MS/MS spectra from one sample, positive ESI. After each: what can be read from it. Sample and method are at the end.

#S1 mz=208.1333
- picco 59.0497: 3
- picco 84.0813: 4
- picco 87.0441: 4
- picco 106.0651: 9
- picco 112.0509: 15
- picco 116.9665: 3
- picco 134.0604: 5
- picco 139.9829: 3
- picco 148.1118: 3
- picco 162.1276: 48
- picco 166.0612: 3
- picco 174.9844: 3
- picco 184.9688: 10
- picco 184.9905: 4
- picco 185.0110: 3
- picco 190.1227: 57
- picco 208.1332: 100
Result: Ion formula C12H18NO2+; adduct and structure open. Estimated probability 1.00. Retention time: 97 s.
Peak formulas, by exact mass: 59.0497 = C3H7O+; 84.0813 = C5H10N+; 87.0441 = C4H7O2+; 106.0651 = C7H8N+; 134.0604 = C8H8NO+ (C4H10O lost); 148.1118 = C10H14N+ (C2H4O2 lost); 162.1276 = C11H16N+ (CH2O2 lost); 190.1227 = C12H16NO+ (H2O lost); 208.1332 = C12H18NO2+ precursor

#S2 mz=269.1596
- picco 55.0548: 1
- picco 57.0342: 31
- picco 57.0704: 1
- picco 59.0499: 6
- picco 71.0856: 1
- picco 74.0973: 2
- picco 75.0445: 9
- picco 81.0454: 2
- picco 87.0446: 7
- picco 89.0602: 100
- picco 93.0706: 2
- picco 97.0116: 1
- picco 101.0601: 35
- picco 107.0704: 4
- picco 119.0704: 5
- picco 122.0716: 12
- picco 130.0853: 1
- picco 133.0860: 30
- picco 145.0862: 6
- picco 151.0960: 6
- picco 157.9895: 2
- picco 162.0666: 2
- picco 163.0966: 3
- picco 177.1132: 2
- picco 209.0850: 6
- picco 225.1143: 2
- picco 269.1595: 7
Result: Ion C11H25O7+, likely [M+H]+ of C11H24O7; structure open. Class: Glycerolipids. Estimated probability 0.99. Retention time: 97 s.
Peak formulas, by exact mass: 57.0342 = C3H5O+; 59.0499 = C3H7O+; 75.0445 = C3H7O2+; 87.0446 = C4H7O2+; 89.0602 = C4H9O2+; 101.0601 = C5H9O2+; 107.0704 = C4H11O3+; 119.0704 = C5H11O3+; 133.0860 = C6H13O3+; 145.0862 = C7H13O3+; 151.0960 = C6H15O4+; 269.1595 = C11H25O7+ precursor
Possible structures for C11H24O7 [M+H]+ (probability): OCCOCCOCCOCC(O)COCCO (in silico): 0.12; OCCOCCOCCOCCOCC(O)CO: 0.11; not listed: 0.77

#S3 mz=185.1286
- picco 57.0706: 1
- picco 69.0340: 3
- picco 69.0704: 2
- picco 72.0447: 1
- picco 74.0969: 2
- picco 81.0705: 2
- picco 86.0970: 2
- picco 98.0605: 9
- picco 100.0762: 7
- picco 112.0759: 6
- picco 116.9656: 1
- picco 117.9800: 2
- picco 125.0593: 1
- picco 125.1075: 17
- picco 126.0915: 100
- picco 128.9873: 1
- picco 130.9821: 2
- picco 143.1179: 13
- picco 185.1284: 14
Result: Ion formula C9H17N2O2+; adduct and structure open. Estimated probability 1.00. Retention time: 98 s.
Peak formulas, by exact mass: 98.0605 = C5H8NO+ (C4H9NO lost); 100.0762 = C5H10NO+ (C4H7NO lost); 112.0759 = C6H10NO+ (C3H7NO lost); 125.1075 = C7H13N2+ (C2H4O2 lost); 126.0915 = C7H12NO+ (C2H5NO lost); 143.1179 = C7H15N2O+ (C2H2O lost); 185.1284 = C9H17N2O2+ precursor

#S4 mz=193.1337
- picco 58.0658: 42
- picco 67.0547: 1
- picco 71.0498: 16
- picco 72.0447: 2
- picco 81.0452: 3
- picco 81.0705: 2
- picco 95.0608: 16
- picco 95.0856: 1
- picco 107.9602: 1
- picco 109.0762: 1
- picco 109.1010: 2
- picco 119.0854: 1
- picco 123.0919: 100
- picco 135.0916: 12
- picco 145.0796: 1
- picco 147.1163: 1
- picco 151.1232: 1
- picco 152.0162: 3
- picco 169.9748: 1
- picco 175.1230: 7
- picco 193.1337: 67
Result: Ion formula C11H17N2O+; adduct and structure open. Estimated probability 0.98. Retention time: 98 s.
Peak formulas, by exact mass: 58.0658 = C3H8N+; 71.0498 = C4H7O+; 95.0608 = C5H7N2+ (C6H10O lost); 123.0919 = C7H11N2+ (C4H6O lost); 135.0916 = C8H11N2+ (C3H6O lost); 175.1230 = C11H15N2+ (H2O lost); 193.1337 = C11H17N2O+ precursor

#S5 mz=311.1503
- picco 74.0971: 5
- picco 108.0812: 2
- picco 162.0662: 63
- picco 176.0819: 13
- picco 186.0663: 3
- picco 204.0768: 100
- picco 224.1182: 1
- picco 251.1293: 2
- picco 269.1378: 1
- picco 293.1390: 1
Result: Level 4: C17H18N4O2 | [M+H]+. Retention time: 98 s.
Peak formulas, by exact mass: 74.0971 = C4H12N+; 162.0662 = C8H8N3O+; 176.0819 = C9H10N3O+; 204.0768 = C10H10N3O2+

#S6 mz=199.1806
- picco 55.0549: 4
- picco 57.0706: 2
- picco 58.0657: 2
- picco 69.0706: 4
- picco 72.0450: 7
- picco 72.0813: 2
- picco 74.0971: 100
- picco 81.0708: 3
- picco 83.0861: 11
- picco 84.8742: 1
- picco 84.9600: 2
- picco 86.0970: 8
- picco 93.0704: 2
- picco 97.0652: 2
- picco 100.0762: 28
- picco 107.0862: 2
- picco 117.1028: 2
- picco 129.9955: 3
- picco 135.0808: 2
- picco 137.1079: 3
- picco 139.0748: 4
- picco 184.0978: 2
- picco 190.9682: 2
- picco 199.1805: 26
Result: Ion C11H23N2O+, likely [M+H]+ of C11H22N2O; structure open. Class: Organic carbonic acids and derivatives. Estimated probability 0.94. Retention time: 101 s.
Peak formulas, by exact mass: 55.0549 = C4H7+; 69.0706 = C5H9+; 72.0450 = C3H6NO+; 74.0971 = C4H12N+; 83.0861 = C6H11+; 86.0970 = C5H12N+; 100.0762 = C5H10NO+ (C6H13N lost); 199.1805 = C11H23N2O+ precursor
Possible structures for C11H22N2O [M+H]+ (probability): 3-cyclohexyl-1,1-diethylurea, CCN(CC)C(=O)NC1CCCCC1: 0.20; not listed: 0.80

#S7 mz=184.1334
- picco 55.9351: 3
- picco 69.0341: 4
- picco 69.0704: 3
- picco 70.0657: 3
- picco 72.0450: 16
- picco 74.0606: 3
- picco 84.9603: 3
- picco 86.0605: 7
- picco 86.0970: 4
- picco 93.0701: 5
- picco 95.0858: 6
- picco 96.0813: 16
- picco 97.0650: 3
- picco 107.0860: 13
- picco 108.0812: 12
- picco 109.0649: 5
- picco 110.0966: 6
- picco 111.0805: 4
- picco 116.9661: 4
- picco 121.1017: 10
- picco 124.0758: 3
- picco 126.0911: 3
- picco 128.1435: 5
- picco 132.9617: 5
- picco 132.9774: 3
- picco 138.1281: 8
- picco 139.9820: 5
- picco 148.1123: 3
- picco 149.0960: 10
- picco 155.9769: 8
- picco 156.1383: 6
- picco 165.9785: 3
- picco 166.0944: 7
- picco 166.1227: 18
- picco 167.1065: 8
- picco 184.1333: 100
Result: Ion formula C10H18NO2+; adduct and structure open. Estimated probability 0.99. Retention time: 106 s.
Peak formulas, by exact mass: 69.0341 = C4H5O+; 69.0704 = C5H9+; 70.0657 = C4H8N+; 72.0450 = C3H6NO+; 74.0606 = C3H8NO+; 86.0605 = C4H8NO+ (C6H10O lost); 86.0970 = C5H12N+ (C5H6O2 lost); 93.0701 = C7H9+ (C3H9NO2 lost); 95.0858 = C7H11+ (C3H7NO2 lost); 96.0813 = C6H10N+ (C4H8O2 lost); 97.0650 = C6H9O+ (C4H9NO lost); 107.0860 = C8H11+ (C2H7NO2 lost); 108.0812 = C7H10N+ (C3H8O2 lost); 109.0649 = C7H9O+ (C3H9NO lost); 110.0966 = C7H12N+ (C3H6O2 lost); 111.0805 = C7H11O+ (C3H7NO lost); 121.1017 = C9H13+ (CH5NO2 lost); 124.0758 = C7H10NO+ (C3H8O lost); 126.0911 = C7H12NO+ (C3H6O lost); 128.1435 = C8H18N+ (C2O2 lost); 138.1281 = C9H16N+ (CH2O2 lost); 148.1123 = C10H14N+ (2 H2O lost); 149.0960 = C10H13O+ (H2O + NH3 lost); 156.1383 = C9H18NO+ (CO lost); 166.1227 = C10H16NO+ (H2O lost); 167.1065 = C10H15O2+ (NH3 lost); 184.1333 = C10H18NO2+ precursor

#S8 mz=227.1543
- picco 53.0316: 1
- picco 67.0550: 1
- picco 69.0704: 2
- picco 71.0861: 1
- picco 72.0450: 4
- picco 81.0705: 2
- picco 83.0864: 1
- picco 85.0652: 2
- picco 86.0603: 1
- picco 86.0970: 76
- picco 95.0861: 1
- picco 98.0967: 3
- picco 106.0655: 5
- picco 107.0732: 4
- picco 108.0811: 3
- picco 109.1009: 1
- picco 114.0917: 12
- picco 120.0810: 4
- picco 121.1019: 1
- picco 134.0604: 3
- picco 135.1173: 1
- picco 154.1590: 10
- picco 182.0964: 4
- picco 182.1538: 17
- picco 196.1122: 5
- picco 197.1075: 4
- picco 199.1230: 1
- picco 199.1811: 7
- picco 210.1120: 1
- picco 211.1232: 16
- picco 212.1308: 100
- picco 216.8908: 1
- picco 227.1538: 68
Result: Ion C15H19N2+, likely [M+H]+ of C15H18N2; structure open. Estimated probability 0.97. Retention time: 107 s.
Peak formulas, by exact mass: 86.0970 = C5H12N+; 106.0655 = C7H8N+; 182.0964 = C13H12N+ (C2H7N lost); 196.1122 = C14H14N+ (CH5N lost); 211.1232 = C14H15N2+ (CH4 lost); 212.1308 = C14H16N2+•; 227.1538 = C15H19N2+ precursor
Possible structures for C15H18N2 [M+H]+ (probability): N-methyl-4-[[4-(methylamino)phenyl]methyl]aniline, CNc1ccc(Cc2ccc(NC)cc2)cc1: 0.39; not listed: 0.61

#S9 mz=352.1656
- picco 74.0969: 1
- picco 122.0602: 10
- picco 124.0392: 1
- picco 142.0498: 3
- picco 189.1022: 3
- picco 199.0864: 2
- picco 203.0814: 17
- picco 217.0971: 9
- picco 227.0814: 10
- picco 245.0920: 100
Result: Ion C20H22N3O3+, likely [M+H]+ of C20H21N3O3; structure open. Estimated probability 0.90. Retention time: 111 s.
Peak formulas, by exact mass: 122.0602 = C7H8NO+; 203.0814 = C11H11N2O2+; 217.0971 = C12H13N2O2+; 227.0814 = C13H11N2O2+; 245.0920 = C13H13N2O3+

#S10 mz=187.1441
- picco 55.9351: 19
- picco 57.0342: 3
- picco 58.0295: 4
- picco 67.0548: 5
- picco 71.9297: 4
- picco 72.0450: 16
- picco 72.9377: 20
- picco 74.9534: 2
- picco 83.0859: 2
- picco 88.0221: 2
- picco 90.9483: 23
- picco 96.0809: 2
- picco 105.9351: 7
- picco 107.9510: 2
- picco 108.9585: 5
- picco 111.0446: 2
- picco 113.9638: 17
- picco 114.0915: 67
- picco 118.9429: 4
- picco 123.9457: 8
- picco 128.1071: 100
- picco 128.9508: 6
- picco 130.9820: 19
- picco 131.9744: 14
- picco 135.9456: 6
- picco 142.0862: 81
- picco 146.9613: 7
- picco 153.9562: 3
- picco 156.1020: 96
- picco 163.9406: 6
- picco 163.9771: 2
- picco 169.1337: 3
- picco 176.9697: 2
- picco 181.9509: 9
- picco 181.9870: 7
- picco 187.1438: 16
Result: Ion C9H19N2O2+, likely [M+H]+ of C9H18N2O2; structure open. Estimated probability 0.95. Retention time: 112 s.
Peak formulas, by exact mass: 58.0295 = C2H4NO+; 67.0548 = C5H7+; 72.0450 = C3H6NO+; 114.0915 = C6H12NO+ (C3H7NO lost); 128.1071 = C7H14NO+ (C2H5NO lost); 142.0862 = C7H12NO2+ (C2H7N lost); 156.1020 = C8H14NO2+ (CH5N lost); 187.1438 = C9H19N2O2+ precursor

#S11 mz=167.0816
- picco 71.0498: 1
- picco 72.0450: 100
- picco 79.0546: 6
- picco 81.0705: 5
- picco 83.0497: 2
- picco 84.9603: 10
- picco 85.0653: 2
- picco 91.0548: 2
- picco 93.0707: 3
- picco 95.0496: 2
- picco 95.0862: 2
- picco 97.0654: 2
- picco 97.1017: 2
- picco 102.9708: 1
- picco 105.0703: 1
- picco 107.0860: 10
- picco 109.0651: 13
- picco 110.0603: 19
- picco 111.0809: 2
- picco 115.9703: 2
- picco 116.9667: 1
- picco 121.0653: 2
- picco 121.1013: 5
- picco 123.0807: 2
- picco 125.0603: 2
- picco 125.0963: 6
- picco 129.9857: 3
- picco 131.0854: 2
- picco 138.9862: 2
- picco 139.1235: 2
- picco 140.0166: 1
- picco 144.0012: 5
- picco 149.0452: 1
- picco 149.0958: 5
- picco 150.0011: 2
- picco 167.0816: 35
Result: Ion C8H11N2O2+, likely [M+H]+ of C8H10N2O2; structure open. Estimated probability 0.92. Retention time: 113 s.
Peak formulas, by exact mass: 72.0450 = C3H6NO+ (C5H5NO lost); 79.0546 = C6H7+ (C2H4N2O2 lost); 81.0705 = C6H9+ (C2H2N2O2 lost); 109.0651 = C7H9O+ (CH2N2O lost); 110.0603 = C6H8NO+ (C2H3NO lost); 167.0816 = C8H11N2O2+ precursor
Possible structures for C8H10N2O2 [M+H]+ (probability): pyridin-3-yl N,N-dimethylcarbamate, CN(C)C(=O)Oc1cccnc1: 0.10; not listed: 0.90

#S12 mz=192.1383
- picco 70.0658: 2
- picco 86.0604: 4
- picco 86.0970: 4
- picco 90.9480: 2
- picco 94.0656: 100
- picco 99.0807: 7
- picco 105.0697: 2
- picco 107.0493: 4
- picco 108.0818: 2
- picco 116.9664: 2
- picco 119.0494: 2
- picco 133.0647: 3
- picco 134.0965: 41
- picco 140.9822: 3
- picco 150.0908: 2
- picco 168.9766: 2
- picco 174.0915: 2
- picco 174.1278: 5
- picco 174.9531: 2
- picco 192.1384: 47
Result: Ion C12H18NO+, likely [M+H]+ of C12H17NO; structure open. Estimated probability 0.90. Retention time: 114 s.
Peak formulas, by exact mass: 86.0604 = C4H8NO+; 94.0656 = C6H8N+ (C6H10O lost); 99.0807 = C6H11O+ (C6H7N lost); 107.0493 = C7H7O+ (C5H11N lost); 134.0965 = C9H12N+ (C3H6O lost); 174.1278 = C12H16N+ (H2O lost); 192.1384 = C12H18NO+ precursor
Possible structures for C12H17NO [M+H]+ (probability): DEET, CCN(CC)C(=O)c1cccc(C)c1: 0.08; 4-anilino-4-methylpentan-2-one, CC(=O)CC(C)(C)Nc1ccccc1: 0.06; not listed: 0.86

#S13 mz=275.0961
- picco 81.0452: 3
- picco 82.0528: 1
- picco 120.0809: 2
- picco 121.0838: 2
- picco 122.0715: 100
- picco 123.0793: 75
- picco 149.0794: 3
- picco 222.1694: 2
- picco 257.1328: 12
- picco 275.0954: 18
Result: Level 4: C13H14N4OS | [M+H]+. Retention time: 114 s.
Peak formulas, by exact mass: 122.0715 = C6H8N3+; 123.0793 = C6H9N3+•; 275.0954 = C13H15N4OS+ precursor

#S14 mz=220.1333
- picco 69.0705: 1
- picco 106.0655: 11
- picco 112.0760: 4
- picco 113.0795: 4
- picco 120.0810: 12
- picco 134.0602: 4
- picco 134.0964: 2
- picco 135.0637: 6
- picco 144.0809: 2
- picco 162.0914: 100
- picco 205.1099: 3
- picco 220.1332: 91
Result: Ion C13H18NO2+, likely [M+H]+ of C13H17NO2; structure open. Estimated probability 0.81. Retention time: 115 s.
Peak formulas, by exact mass: 106.0655 = C7H8N+; 120.0810 = C8H10N+; 134.0602 = C8H8NO+ (C5H10O lost); 162.0914 = C10H12NO+ (C3H6O lost); 220.1332 = C13H18NO2+ precursor

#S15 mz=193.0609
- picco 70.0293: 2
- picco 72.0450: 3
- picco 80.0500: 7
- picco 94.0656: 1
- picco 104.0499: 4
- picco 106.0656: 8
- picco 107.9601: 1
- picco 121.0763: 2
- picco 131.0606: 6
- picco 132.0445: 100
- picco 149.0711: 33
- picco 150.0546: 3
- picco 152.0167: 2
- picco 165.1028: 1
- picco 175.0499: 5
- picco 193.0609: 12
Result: Ion formula C9H9N2O3+; adduct and structure open. Estimated probability 0.98. Retention time: 116 s.
Peak formulas, by exact mass: 80.0500 = C5H6N+; 104.0499 = C7H6N+ (C2H3NO3 lost); 106.0656 = C7H8N+ (C2HNO3 lost); 131.0606 = C8H7N2+ (CH2O3 lost); 132.0445 = C8H6NO+ (CH3NO2 lost); 149.0711 = C8H9N2O+ (CO2 lost); 175.0499 = C9H7N2O2+ (H2O lost); 193.0609 = C9H9N2O3+ precursor

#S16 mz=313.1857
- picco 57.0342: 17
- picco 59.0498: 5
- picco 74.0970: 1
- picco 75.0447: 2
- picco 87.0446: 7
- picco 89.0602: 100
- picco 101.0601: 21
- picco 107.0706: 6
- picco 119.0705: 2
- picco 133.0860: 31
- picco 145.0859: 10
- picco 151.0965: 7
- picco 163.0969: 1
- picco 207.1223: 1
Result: Ion C13H29O8+, likely [M+H]+ of C13H28O8; structure open. Estimated probability 0.99. Retention time: 117 s.
Peak formulas, by exact mass: 57.0342 = C3H5O+; 59.0498 = C3H7O+; 87.0446 = C4H7O2+; 89.0602 = C4H9O2+; 101.0601 = C5H9O2+; 107.0706 = C4H11O3+; 133.0860 = C6H13O3+; 145.0859 = C7H13O3+; 151.0965 = C6H15O4+
Possible structures for C13H28O8 [M+H]+ (probability): OCCOCCOCCOCC(O)COCCOCCO (in silico): 0.13; OCCOCCOCCOCC(CO)OCCOCCO: 0.08; OCCOCCOCC(COCCO)OCCOCCO: 0.04; pentaerythritol ethoxylate (3/4 EO/OH), OCCOCC(COCCO)(COCCO)COCCO: 0.03; not listed: 0.72

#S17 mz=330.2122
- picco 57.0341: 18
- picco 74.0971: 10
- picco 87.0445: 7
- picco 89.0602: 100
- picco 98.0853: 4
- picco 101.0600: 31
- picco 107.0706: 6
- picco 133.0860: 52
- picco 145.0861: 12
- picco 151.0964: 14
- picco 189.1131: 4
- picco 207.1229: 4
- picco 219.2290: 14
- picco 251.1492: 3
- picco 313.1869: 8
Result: Ion C13H32NO8+, likely [M+NH4]+ of C13H28O8; structure open. Class: Glycerolipids. Estimated probability 0.98. Retention time: 118 s.
Peak formulas, by exact mass: 57.0341 = C3H5O+; 87.0445 = C4H7O2+; 89.0602 = C4H9O2+; 101.0600 = C5H9O2+; 107.0706 = C4H11O3+; 133.0860 = C6H13O3+; 145.0861 = C7H13O3+; 151.0964 = C6H15O4+; 313.1869 = C13H29O8+ (NH3 lost)
Possible structures for C13H28O8 [M+NH4]+ (probability): OCCOCCOCCOCC(O)COCCOCCO (in silico): 0.16; OCCOCCOCCOCC(CO)OCCOCCO: 0.04; pentaerythritol ethoxylate (3/4 EO/OH), OCCOCC(COCCO)(COCCO)COCCO: 0.03; not listed: 0.77

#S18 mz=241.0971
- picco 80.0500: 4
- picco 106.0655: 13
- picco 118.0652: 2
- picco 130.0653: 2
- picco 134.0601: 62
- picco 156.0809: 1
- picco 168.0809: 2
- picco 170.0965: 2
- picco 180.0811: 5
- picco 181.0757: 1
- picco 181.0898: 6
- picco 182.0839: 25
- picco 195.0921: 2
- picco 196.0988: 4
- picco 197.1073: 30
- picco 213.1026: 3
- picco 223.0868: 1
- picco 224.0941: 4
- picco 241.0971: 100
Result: Ion formula C14H13N2O2+; adduct and structure open. Estimated probability 0.99. Retention time: 119 s.
Peak formulas, by exact mass: 80.0500 = C5H6N+; 106.0655 = C7H8N+; 134.0601 = C8H8NO+; 180.0811 = C13H10N+ (CH3NO2 lost); 181.0898 = C13H11N+•; 182.0839 = C12H10N2+•; 197.1073 = C13H13N2+ (CO2 lost); 213.1026 = C13H13N2O+ (CO lost); 241.0971 = C14H13N2O2+ precursor

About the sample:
MS platform: Q Exactive HF
Preparation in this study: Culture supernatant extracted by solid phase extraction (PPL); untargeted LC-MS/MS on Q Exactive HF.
Extract: solid phase extraction (PPL)
Material: culture supernatant
Dataset: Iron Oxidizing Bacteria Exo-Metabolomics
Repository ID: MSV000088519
